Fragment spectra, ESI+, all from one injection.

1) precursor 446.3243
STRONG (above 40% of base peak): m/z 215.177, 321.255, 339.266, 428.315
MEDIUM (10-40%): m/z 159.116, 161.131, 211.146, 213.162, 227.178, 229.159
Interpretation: The ion is C27H44NO4+. Likely class: Steroids and steroid derivatives. (p = 1.00). It comes off at 330 s.

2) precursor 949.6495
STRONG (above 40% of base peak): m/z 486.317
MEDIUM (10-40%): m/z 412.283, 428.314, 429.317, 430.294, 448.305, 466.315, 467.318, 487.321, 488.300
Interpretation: The ion is C54H90N2NaO10+. Likely class: Steroids and steroid derivatives. (p = 0.95). It comes off at 331 s.

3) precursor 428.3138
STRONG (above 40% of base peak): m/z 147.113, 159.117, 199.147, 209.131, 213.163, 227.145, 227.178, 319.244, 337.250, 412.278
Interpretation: Peaks explained: 337.250 C24H33O+, 209.131 C16H17+, 199.147 C15H19+. The ion is C27H42NO3+. (p = 0.99). It comes off at 333 s.

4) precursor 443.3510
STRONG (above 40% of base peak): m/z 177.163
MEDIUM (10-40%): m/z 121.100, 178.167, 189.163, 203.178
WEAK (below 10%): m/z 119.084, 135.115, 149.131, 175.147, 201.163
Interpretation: Ion C29H47O3+, likely [M+H]+ of C29H46O3; structure open. Likely class: Prenol lipids. (p = 0.86). It comes off at 335 s.

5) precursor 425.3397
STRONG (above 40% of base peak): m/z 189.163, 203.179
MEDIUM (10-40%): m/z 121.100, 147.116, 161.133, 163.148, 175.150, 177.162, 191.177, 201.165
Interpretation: The ion is C29H45O2+. Likely class: Prenol lipids. (p = 1.00). It comes off at 336 s.

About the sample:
Source given for the study: animalia
Acquired on: maXis
Preparation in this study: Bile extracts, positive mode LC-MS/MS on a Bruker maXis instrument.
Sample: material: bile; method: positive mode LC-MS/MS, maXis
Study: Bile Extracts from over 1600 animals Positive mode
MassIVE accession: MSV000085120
